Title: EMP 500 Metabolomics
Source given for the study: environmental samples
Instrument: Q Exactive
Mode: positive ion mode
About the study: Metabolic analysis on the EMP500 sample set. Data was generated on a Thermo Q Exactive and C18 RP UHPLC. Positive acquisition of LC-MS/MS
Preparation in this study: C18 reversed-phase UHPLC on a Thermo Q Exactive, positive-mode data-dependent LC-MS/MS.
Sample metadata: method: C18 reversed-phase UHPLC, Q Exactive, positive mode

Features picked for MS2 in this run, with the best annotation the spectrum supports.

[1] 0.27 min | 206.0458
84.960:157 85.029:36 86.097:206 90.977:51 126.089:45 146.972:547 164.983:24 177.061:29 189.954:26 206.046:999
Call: Ion C5H13NNaO4S+, likely [M+Na]+ of C5H13NO4S; structure open. Likely class: Organic sulfuric acids and derivatives.
Chance of each structure for C5H13NO4S [M+Na]+: choline sulfate, C[N+](C)(C)CCOS(=O)(=O)[O-], p=0.47 | not listed, p=0.53
Fragment ions: 85.029 C4H5O2+ (loss of CH8NNaO2S) | 86.097 C5H12N+ (loss of HNaO4S) | 126.089 C5H13NNaO+ (loss of SO3) | 146.972 C2H4NaO4S+ (loss of C3H9N) | 206.046 precursor

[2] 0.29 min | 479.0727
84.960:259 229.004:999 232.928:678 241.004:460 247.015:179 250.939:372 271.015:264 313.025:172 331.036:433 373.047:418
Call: Unassigned.

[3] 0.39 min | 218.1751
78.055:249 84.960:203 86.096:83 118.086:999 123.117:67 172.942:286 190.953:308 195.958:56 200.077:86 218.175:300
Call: Ion C11H24NO3+, likely [M+H]+ of C11H23NO3; structure open.
Fragment ions: 78.055 C2H8NO2+ (loss of C9H16O) | 86.096 C5H12N+ (loss of C6H12O3) | 118.086 C5H12NO2+ (loss of C6H12O) | 123.117 C9H15+ (loss of C2H9NO3) | 218.175 precursor

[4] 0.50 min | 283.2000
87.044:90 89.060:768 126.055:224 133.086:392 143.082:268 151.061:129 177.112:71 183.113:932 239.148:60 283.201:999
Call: Ion C15H27N2O3+, likely [M+H]+ of C15H26N2O3; structure open.
Chance of each structure for C15H26N2O3 [M+H]+: CC1(C)CC(O)CC(C)(C)N1CCN1C(=O)CCC1=O (in silico), p=0.14 | not listed, p=0.86
Fragment ions: 87.044 C4H7O2+ (loss of C11H20N2O) | 126.055 C6H8NO2+ (loss of C9H19NO) | 143.082 C6H11N2O2+ (loss of C9H16O) | 183.113 C9H15N2O2+ (loss of C6H12O) | 283.201 precursor

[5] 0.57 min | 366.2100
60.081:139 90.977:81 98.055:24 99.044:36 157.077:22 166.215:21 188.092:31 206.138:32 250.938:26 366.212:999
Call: Ion formula C14H33NNaO8+; adduct and structure open. Another ion of the same compound would help confirm this.
Fragment ions: 60.081 C3H10N+ | 99.044 C5H7O2+ | 188.092 C8H14NO4+ (loss of C6H19NaO4) | 206.138 C9H20NO4+ (loss of C5H13NaO4) | 366.212 precursor

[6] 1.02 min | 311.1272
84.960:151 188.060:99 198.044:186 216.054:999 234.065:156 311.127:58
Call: Unassigned.

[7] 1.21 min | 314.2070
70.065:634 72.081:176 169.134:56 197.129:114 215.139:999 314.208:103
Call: Ion C15H28N3O4+, likely [M+H]+ of C15H27N3O4; structure open.
Chance of each structure for C15H27N3O4 [M+H]+: Val-Pro-Val, CC(C)C(N)C(=O)N1CCCC1C(=O)NC(C(=O)O)C(C)C, p=0.22 | Pro-Val-Val, CC(C)C(NC(=O)C(NC(=O)C1CCCN1)C(C)C)C(=O)O, p=0.08 | Val-Val-Pro, CC(C)C(N)C(=O)NC(C(=O)N1CCCC1C(=O)O)C(C)C, p=0.06 | not listed, p=0.64
Fragment ions: 70.065 C4H8N+ | 72.081 C4H10N+ | 169.134 C9H17N2O+ (loss of C6H11NO3) | 197.129 C10H17N2O2+ (loss of C5H11NO2) | 215.139 C10H19N2O3+ (loss of C5H9NO) | 314.208 precursor

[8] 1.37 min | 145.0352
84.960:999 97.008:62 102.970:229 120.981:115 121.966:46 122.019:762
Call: No confident match or formula.

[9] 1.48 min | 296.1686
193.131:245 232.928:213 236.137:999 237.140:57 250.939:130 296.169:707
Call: No confident match or formula.

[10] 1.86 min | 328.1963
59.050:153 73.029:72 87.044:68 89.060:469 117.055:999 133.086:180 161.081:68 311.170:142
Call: Ion C13H30NO8+, likely [M+NH4]+ of C13H26O8; structure open.
Chance of each structure for C13H26O8 [M+NH4]+: O=COCCOCCOCCOCCOCCOCCO, p=0.45 | COC(=O)COCCOCCOCCOCCOCCO, p=0.11 | not listed, p=0.44
Fragment ions: 59.050 C3H7O+ | 73.029 C3H5O2+ | 87.044 C4H7O2+ | 89.060 C4H9O2+ | 117.055 C5H9O3+ | 133.086 C6H13O3+ (loss of C7H17NO5) | 161.081 C7H13O4+ (loss of C6H17NO4) | 311.170 C13H27O8+ (loss of NH3)

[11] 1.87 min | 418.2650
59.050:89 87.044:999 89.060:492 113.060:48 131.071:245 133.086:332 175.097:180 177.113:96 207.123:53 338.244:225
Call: Ion C17H40NO10+, likely [M+NH4]+ of C17H36O10; structure open.
Fragment ions: 59.050 C3H7O+ | 87.044 C4H7O2+ | 89.060 C4H9O2+ | 113.060 C6H9O2+ | 131.071 C6H11O3+ | 133.086 C6H13O3+ | 175.097 C8H15O4+ | 177.113 C8H17O4+ | 207.123 C9H19O5+

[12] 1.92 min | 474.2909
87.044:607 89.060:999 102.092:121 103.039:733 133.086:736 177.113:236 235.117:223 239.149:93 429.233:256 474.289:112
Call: Ion C20H44NO11+, likely [M+NH4]+ of C20H40O11; structure open.
Chance of each structure for C20H40O11 [M+NH4]+: CCOC(=O)COCCOCCOCCOCCOCCOCCOCCOCCO (in silico), p=0.19 | not listed, p=0.81
Fragment ions: 87.044 C4H7O2+ | 89.060 C4H9O2+ | 103.039 C4H7O3+ | 133.086 C6H13O3+ | 177.113 C8H17O4+ | 235.117 C10H19O6+ | 239.149 C10H23O6+ | 429.233 C18H37O11+ (loss of C2H7N) | 474.289 precursor

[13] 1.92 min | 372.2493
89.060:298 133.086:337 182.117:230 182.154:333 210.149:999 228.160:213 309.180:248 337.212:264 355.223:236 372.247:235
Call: Ion C18H34N3O5+, likely [M+H]+ of C18H33N3O5; structure open.
Chance of each structure for C18H33N3O5 [M+H]+: NC(=O)CCCCC(=O)NCCCCCCNC(=O)CCCCC(=O)O (in silico), p=0.12 | not listed, p=0.88
Fragment ions: 182.117 C10H16NO2+ (loss of C8H18N2O3) | 182.154 C11H20NO+ (loss of C7H14N2O4) | 210.149 C12H20NO2+ (loss of C6H14N2O3) | 228.160 C12H22NO3+ (loss of C6H12N2O2) | 309.180 C16H25N2O4+ (loss of C2H9NO) | 337.212 C18H29N2O4+ (loss of H2O + NH3) | 355.223 C18H31N2O5+ (loss of NH3) | 372.247 precursor

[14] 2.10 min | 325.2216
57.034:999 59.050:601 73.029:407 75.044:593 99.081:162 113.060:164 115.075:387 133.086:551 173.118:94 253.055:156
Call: Ion C15H33O7+, likely [M+H]+ of C15H32O7; structure open.
Chance of each structure for C15H32O7 [M+H]+: CC(O)COCC(COCC(C)OCC(C)O)OCC(C)O, p=0.12 | CC(O)COC(C)COCC(O)COC(C)COC(C)CO, p=0.05 | not listed, p=0.83
Fragment ions: 57.034 C3H5O+ | 59.050 C3H7O+ | 73.029 C3H5O2+ | 75.044 C3H7O2+ | 99.081 C6H11O+ | 113.060 C6H9O2+ | 115.075 C6H11O2+ | 133.086 C6H13O3+ (loss of C9H20O4) | 173.118 C9H17O3+ (loss of C6H16O4)

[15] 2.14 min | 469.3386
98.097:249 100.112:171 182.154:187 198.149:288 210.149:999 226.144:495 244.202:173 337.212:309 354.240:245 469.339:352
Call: Ion C24H45N4O5+, likely [M+H]+ of C24H44N4O5; structure open. Likely class: Fatty Acyls.
Fragment ions: 98.097 C6H12N+ | 100.112 C6H14N+ | 182.154 C11H20NO+ | 198.149 C11H20NO2+ | 210.149 C12H20NO2+ | 226.144 C12H20NO3+ | 244.202 C12H26N3O2+ | 337.212 C18H29N2O4+ (loss of C6H16N2O) | 354.240 C18H32N3O4+ (loss of C6H13NO) | 469.339 precursor

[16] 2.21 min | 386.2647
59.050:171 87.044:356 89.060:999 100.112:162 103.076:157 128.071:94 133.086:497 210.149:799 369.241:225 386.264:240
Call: Ion formula C19H36N3O5+; adduct and structure open.
Fragment ions: 59.050 C3H7O+ | 87.044 C4H7O2+ | 100.112 C6H14N+ | 103.076 C5H11O2+ | 128.071 C6H10NO2+ | 210.149 C12H20NO2+ (loss of C7H16N2O3) | 369.241 C19H33N2O5+ (loss of NH3) | 386.264 precursor

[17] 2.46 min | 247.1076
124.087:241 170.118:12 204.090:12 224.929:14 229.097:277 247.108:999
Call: Ion C13H15N2O3+, likely [M+H]+ of C13H14N2O3; structure open.
Chance of each structure for C13H14N2O3 [M+H]+: Caerulomycin G, COc1cc(CO)nc(-c2ccccn2)c1OC, p=0.22 | not listed, p=0.78
Fragment ions: 229.097 C13H13N2O2+ (loss of H2O) | 247.108 precursor

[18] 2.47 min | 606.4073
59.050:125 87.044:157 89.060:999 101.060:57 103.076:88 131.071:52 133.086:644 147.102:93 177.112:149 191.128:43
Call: Ion C27H60NO13+, likely [M+NH4]+ of C27H56O13; structure open.
Fragment ions: 59.050 C3H7O+ | 87.044 C4H7O2+ | 89.060 C4H9O2+ | 101.060 C5H9O2+ | 103.076 C5H11O2+ | 131.071 C6H11O3+ | 133.086 C6H13O3+ | 147.102 C7H15O3+ | 177.112 C8H17O4+ | 191.128 C9H19O4+

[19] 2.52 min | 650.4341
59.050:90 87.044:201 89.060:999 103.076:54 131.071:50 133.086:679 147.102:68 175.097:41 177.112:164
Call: Ion C29H64NO14+, likely [M+NH4]+ of C29H60O14; structure open. Likely class: Organooxygen compounds.
Fragment ions: 59.050 C3H7O+ | 87.044 C4H7O2+ | 89.060 C4H9O2+ | 103.076 C5H11O2+ | 131.071 C6H11O3+ | 133.086 C6H13O3+ | 147.102 C7H15O3+ | 175.097 C8H15O4+ | 177.112 C8H17O4+

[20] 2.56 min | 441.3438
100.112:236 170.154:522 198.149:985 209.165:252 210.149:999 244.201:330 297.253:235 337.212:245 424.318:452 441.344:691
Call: Ion C23H45N4O4+, likely [M+H]+ of C23H44N4O4; structure open.
Fragment ions: 100.112 C6H14N+ | 170.154 C10H20NO+ | 198.149 C11H20NO2+ | 209.165 C12H21N2O+ | 210.149 C12H20NO2+ | 244.201 C12H26N3O2+ (loss of C11H19NO2) | 297.253 C17H33N2O2+ (loss of C6H12N2O2) | 424.318 C23H42N3O4+ (loss of NH3) | 441.344 precursor

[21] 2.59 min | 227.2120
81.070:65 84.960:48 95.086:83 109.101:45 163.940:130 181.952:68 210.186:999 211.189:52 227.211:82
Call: Ion formula C13H27N2O+; adduct and structure open.
Fragment ions: 81.070 C6H9+ (loss of C7H18N2O) | 95.086 C7H11+ (loss of C6H16N2O) | 109.101 C8H13+ (loss of C5H14N2O) | 210.186 C13H24NO+ (loss of NH3) | 227.211 precursor

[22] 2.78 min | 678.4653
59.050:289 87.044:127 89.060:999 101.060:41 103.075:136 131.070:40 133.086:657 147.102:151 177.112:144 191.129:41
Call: Ion C31H68NO14+, likely [M+NH4]+ of C31H64O14; structure open.
Fragment ions: 59.050 C3H7O+ | 87.044 C4H7O2+ | 89.060 C4H9O2+ | 101.060 C5H9O2+ | 103.075 C5H11O2+ | 131.070 C6H11O3+ | 133.086 C6H13O3+ | 147.102 C7H15O3+ | 177.112 C8H17O4+ | 191.129 C9H19O4+

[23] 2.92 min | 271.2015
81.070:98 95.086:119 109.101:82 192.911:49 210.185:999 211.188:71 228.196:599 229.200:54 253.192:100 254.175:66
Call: Ion C14H27N2O3+, likely [M+H]+ of C14H26N2O3; structure open.
Fragment ions: 81.070 C6H9+ (loss of C8H18N2O3) | 95.086 C7H11+ (loss of C7H16N2O3) | 109.101 C8H13+ (loss of C6H14N2O3) | 210.185 C13H24NO+ (loss of CH3NO2) | 228.196 C13H26NO2+ (loss of HNCO) | 253.192 C14H25N2O2+ (loss of H2O) | 254.175 C14H24NO3+ (loss of NH3)

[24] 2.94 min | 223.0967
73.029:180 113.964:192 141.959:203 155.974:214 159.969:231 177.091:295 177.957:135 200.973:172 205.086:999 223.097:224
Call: Ion formula C12H15O4+; adduct and structure open.
Chance of each structure for C12H14O4 [M+H]+: dimecrotic acid, COc1ccc(C(C)=CC(=O)O)c(OC)c1, p=0.07 | 7,8-dihydroxy-3,5,7-trimethyl-8H-isochromen-6-one, CC1=CC2=C(C)C(=O)C(C)(O)C(O)C2=CO1, p=0.04 | COc1cc2c(c(OC)c1)C(=O)OC(C)C2, p=0.03 | not listed, p=0.86
Fragment ions: 73.029 C3H5O2+ (loss of C9H10O2) | 177.091 C11H13O2+ (loss of CH2O2) | 205.086 C12H13O3+ (loss of H2O) | 223.097 precursor

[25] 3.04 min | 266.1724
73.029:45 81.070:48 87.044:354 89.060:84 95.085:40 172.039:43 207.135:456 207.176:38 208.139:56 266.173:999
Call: Ion formula C13H25NNaO3+; adduct and structure open. Another ion of the same compound would help confirm this.
Fragment ions: 73.029 C3H5O2+ (loss of C10H20NNaO) | 81.070 C6H9+ (loss of C7H16NNaO3) | 87.044 C4H7O2+ (loss of C9H18NNaO) | 95.085 C7H11+ (loss of C6H14NNaO3) | 207.135 C11H20NaO2+ (loss of C2H5NO) | 266.173 precursor

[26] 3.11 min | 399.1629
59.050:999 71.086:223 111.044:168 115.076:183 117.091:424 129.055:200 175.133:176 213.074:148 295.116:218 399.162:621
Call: Ion C17H28NaO9+, likely [M+Na]+ of C17H28O9; structure open.
Chance of each structure for C17H28O9 [M+Na]+: COC(=O)CC(C)OC(=O)CC(C)OC(=O)CC(C)OC(=O)CC(C)O (in silico), p=0.16 | COC(C)CC(=O)OC(C)CC(=O)OC(C)CC(=O)OC(C)CC(=O)O (in silico), p=0.03 | not listed, p=0.81
Fragment ions: 59.050 C3H7O+ | 71.086 C5H11+ | 111.044 C6H7O2+ | 115.076 C6H11O2+ | 117.091 C6H13O2+ | 129.055 C6H9O3+ | 175.133 C9H19O3+ | 213.074 C8H14NaO5+ (loss of C9H14O4) | 295.116 C13H20NaO6+ (loss of C4H8O3) | 399.162 precursor

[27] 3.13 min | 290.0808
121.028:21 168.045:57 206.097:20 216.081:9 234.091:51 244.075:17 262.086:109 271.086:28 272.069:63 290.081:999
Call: Ion C18H12NO3+, likely [M+H]+ of C18H11NO3; structure open.
Fragment ions: 121.028 C7H5O2+ (loss of C11H7NO) | 168.045 C11H6NO+ (loss of C7H6O2) | 206.097 C15H12N+ (loss of C3O3) | 216.081 C16H10N+ (loss of C2H2O3) | 234.091 C16H12NO+ (loss of C2O2) | 244.075 C17H10NO+ (loss of CH2O2) | 262.086 C17H12NO2+ (loss of CO) | 290.081 precursor

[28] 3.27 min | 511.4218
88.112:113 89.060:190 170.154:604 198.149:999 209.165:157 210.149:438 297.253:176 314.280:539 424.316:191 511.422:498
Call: Ion C28H55N4O4+, likely [M+H]+ of C28H54N4O4; structure open.
Chance of each structure for C28H54N4O4 [M+H]+: CCCCCNC(=O)CCCCC(=O)NCCCCCCNC(=O)CCCCC(=O)NCCCCC (in silico), p=0.17 | not listed, p=0.83
Fragment ions: 88.112 C5H14N+ | 170.154 C10H20NO+ | 198.149 C11H20NO2+ | 209.165 C12H21N2O+ | 210.149 C12H20NO2+ | 297.253 C17H33N2O2+ | 314.280 C17H36N3O2+ (loss of C11H19NO2) | 424.316 C23H42N3O4+ (loss of C5H13N) | 511.422 precursor

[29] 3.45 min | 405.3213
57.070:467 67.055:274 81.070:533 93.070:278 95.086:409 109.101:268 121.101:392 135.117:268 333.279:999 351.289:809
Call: Ion C22H45O6+, likely [M+H]+ of C22H44O6; structure open. Likely class: Fatty Acyls.
Chance of each structure for C22H44O6 [M+H]+: CCCCCCCC(O)C(O)CCC(O)C(O)CCCCCCCCC(=O)O (in silico), p=0.07 | 3,5,10,14,15-pentahydroxy-12,16-dimethylicosan-2-one, CCCCC(C)C(O)C(O)CC(C)CC(O)CCCCC(O)CC(O)C(C)=O, p=0.07 | 9,10,12,13-tetrahydroxydocosanoic acid, CCCCCCCCCC(O)C(O)CC(O)C(O)CCCCCCCC(=O)O, p=0.07 | not listed, p=0.79
Fragment ions: 57.070 C4H9+ | 67.055 C5H7+ | 81.070 C6H9+ | 93.070 C7H9+ | 95.086 C7H11+ | 109.101 C8H13+ | 121.101 C9H13+ | 135.117 C10H15+ | 333.279 C22H37O2+ (loss of H8O4) | 351.289 C22H39O3+ (loss of 3 H2O)

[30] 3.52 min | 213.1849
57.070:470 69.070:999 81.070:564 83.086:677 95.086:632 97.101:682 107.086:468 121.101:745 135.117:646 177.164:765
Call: Ion formula C13H25O2+; adduct and structure open.
Chance of each structure: 13-Hydroxytridecanoic acid, O=C(O)CCCCCCCCCCCCO as [M+H-H2O]+, p=0.04 | delta-Tridecalactone, CCCCCCCCC1CCCC(=O)O1 as [M+H]+, p=0.04 | 8-hydroxytridecanoic acid, CCCCCC(O)CCCCCCC(=O)O as [M+H-H2O]+, p=0.03 | not listed, p=0.89
Fragment ions: 57.070 C4H9+ (loss of C9H16O2) | 69.070 C5H9+ (loss of C8H16O2) | 81.070 C6H9+ (loss of C7H16O2) | 83.086 C6H11+ (loss of C7H14O2) | 95.086 C7H11+ (loss of C6H14O2) | 97.101 C7H13+ (loss of C6H12O2) | 107.086 C8H11+ (loss of C5H14O2) | 135.117 C10H15+ (loss of C3H10O2) | 177.164 C13H21+ (loss of 2 H2O)
